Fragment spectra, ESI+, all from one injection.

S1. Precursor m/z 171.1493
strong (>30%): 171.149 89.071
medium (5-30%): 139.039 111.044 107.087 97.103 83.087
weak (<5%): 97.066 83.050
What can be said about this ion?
C9H19N2O+; most likely C9H18N2O as [M+H]+. No structure assigned. Estimated probability 0.91. Observed at 19 s.
Possible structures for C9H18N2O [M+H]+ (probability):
- 3-Cyclohexyl-1,1-dimethylurea, CN(C)C(=O)NC1CCCCC1 (0.25)
- 1-Cyclohexyl-3-ethylurea, CCNC(=O)NC1CCCCC1 (0.05)
- something else (0.70)

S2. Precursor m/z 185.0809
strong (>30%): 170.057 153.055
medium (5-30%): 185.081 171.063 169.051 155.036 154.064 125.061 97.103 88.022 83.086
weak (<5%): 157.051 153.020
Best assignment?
C9H13O4+; most likely C9H12O4 as [M+H]+. No structure assigned. Class: Phenols. Estimated probability 0.98. Observed at 19 s.

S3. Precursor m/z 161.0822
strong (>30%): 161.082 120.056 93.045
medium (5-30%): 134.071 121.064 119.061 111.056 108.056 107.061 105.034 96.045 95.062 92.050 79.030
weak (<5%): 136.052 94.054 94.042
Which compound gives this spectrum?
Ion formula C8H9N4+; adduct and structure open. Estimated probability 0.97. Observed at 24 s.

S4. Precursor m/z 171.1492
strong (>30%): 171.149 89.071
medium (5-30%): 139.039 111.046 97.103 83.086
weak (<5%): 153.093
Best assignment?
C9H19N2O+; most likely C9H18N2O as [M+H]+. No structure assigned. Estimated probability 0.91. Observed at 24 s.
Possible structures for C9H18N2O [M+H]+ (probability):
- 3-Cyclohexyl-1,1-dimethylurea, CN(C)C(=O)NC1CCCCC1 (0.25)
- 1-Cyclohexyl-3-ethylurea, CCNC(=O)NC1CCCCC1 (0.05)
- something else (0.70)

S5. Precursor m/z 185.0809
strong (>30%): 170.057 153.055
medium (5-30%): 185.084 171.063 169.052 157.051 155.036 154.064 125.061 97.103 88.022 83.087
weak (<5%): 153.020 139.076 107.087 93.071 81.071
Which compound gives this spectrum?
C9H13O4+; most likely C9H12O4 as [M+H]+. No structure assigned. Class: Phenols. Estimated probability 0.98. Observed at 25 s.

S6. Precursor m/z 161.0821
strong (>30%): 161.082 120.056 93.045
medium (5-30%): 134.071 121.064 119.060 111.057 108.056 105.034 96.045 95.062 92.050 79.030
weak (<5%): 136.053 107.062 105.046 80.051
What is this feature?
Ion formula C8H9N4+; adduct and structure open. Estimated probability 0.97. Observed at 29 s.

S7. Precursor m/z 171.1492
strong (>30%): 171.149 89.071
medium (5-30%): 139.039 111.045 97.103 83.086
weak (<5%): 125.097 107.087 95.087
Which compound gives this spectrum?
C9H19N2O+; most likely C9H18N2O as [M+H]+. No structure assigned. Estimated probability 0.90. Observed at 29 s.
Possible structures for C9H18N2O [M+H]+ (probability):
- 3-Cyclohexyl-1,1-dimethylurea, CN(C)C(=O)NC1CCCCC1 (0.25)
- 1-Cyclohexyl-3-ethylurea, CCNC(=O)NC1CCCCC1 (0.05)
- something else (0.70)

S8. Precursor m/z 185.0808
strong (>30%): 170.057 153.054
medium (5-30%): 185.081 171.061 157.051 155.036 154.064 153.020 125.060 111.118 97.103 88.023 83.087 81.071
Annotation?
C9H13O4+; most likely C9H12O4 as [M+H]+. No structure assigned. Class: Phenols. Estimated probability 0.97. Observed at 30 s.

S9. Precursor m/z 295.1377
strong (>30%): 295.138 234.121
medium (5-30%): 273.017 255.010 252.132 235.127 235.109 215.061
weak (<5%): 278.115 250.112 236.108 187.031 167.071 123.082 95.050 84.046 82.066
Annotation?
Unassigned. Observed at 47 s.

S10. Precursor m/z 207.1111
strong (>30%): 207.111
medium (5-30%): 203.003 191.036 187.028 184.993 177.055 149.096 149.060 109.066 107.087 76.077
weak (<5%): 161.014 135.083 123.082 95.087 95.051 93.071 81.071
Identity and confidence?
Unassigned. Observed at 48 s.

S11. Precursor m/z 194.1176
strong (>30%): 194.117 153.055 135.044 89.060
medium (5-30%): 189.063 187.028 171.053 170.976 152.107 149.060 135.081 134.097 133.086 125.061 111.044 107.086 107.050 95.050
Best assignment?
Ion formula C11H16NO2+; adduct and structure open. Estimated probability 0.99. Observed at 50 s.

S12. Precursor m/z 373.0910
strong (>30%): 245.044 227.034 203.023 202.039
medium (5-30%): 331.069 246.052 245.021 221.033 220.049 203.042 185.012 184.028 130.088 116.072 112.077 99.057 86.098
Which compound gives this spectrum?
Unknown. Observed at 56 s.

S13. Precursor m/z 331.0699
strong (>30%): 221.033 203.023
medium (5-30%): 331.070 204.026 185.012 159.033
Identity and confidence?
Not annotated. Observed at 56 s.

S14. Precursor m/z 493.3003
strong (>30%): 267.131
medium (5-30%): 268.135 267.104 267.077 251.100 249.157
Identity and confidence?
Not annotated. Observed at 57 s.

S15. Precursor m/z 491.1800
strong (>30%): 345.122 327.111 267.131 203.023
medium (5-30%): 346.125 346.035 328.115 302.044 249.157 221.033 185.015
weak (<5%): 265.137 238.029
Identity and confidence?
Unknown. Observed at 58 s.

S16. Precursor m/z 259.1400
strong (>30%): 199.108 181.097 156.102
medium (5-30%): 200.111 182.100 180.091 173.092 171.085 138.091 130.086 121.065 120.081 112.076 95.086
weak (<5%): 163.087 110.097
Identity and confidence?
C10H19N4O4+ fits the precursor and fragments; [M+H]+ of C10H18N4O4. Structure not assigned. Observed at 61 s.

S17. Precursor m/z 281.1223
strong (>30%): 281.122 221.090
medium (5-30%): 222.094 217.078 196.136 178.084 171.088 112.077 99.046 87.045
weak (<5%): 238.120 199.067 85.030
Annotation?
Unassigned. Observed at 61 s.

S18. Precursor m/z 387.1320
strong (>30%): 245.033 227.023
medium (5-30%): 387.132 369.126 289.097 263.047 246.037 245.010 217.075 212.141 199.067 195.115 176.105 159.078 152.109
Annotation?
Unknown. Observed at 61 s.

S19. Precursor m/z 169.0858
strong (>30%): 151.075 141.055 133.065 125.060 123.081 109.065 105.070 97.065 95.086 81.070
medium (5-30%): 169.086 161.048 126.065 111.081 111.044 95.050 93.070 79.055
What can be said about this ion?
Ion formula C9H13O3+; adduct and structure open. Estimated probability 1.00. Observed at 65 s.

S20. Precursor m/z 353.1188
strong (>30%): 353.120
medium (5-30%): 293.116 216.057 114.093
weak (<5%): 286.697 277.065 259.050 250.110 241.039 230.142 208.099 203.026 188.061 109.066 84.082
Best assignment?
Unknown. Observed at 67 s.

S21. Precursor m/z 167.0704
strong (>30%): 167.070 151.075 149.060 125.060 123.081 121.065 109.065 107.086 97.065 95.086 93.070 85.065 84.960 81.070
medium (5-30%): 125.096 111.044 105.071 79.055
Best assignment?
Ion formula C9H11O3+; adduct and structure open. Estimated probability 1.00. Observed at 69 s.

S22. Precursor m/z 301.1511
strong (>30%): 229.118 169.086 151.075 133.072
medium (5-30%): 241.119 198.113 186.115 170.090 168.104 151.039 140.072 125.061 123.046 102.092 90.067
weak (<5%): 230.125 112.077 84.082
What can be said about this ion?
No confident match or formula. Observed at 70 s.

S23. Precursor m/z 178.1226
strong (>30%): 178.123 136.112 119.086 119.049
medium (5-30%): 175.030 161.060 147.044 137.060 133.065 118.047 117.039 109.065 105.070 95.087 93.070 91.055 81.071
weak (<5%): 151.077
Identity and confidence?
C11H16NO+; most likely C11H15NO as [M+H]+. No structure assigned. Estimated probability 0.95. Observed at 73 s.
Possible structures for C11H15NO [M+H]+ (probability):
- CC(=O)NC(C)Cc1ccccc1 (0.49)
- something else (0.51)

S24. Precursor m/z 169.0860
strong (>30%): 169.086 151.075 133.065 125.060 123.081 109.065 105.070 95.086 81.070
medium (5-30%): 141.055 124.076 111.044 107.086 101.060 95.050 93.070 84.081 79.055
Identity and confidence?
The ion is best explained as C9H13O3+. Observed at 75 s.

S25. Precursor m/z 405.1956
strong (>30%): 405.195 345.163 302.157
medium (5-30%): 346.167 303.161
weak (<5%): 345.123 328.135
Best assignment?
No confident match or formula. Observed at 79 s.

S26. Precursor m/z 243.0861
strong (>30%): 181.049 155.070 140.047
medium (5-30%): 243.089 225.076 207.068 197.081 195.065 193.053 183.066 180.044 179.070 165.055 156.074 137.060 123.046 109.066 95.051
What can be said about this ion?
C11H15O6+; most likely C11H14O6 as [M+H]+. No structure assigned. Class: Organooxygen compounds. Estimated probability 0.97. Observed at 80 s.
Possible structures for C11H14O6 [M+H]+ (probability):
- 2,3-dihydroxy-1-(4-hydroxy-3,5-dimethoxyphenyl)propan-1-one, COc1cc(C(=O)C(O)CO)cc(OC)c1O (0.48)
- methyl 2-hydroxy-2-(4-hydroxy-3,5-dimethoxyphenyl)acetate, COC(=O)C(O)c1cc(OC)c(O)c(OC)c1 (0.04)
- something else (0.48)

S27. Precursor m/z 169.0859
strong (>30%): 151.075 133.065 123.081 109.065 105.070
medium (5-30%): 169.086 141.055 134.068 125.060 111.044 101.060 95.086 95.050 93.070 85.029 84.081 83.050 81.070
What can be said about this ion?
Level 4: C9H13O3+. Observed at 81 s.

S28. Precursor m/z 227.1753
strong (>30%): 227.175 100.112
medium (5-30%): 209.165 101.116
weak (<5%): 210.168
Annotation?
Ion formula C12H23N2O2+; adduct and structure open. Estimated probability 1.00. Observed at 83 s.

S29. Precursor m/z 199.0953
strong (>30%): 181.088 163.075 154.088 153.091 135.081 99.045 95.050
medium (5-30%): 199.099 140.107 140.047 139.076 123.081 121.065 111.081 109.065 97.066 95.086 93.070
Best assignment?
C10H15O4+; most likely C10H14O4 as [M+H]+. No structure assigned. Estimated probability 0.93. Observed at 84 s.

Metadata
Species named by the depositors: Bike
MS platform: Q Exactive
Preparation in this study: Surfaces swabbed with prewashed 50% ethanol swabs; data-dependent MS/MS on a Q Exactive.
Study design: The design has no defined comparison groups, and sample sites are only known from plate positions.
Extract: 50% ethanol swab
Material: swab of bike, helmet or lock surface
Setting: bike and helmet surfaces
Project: Wide MS Course Human Habitat Group 1
Accession: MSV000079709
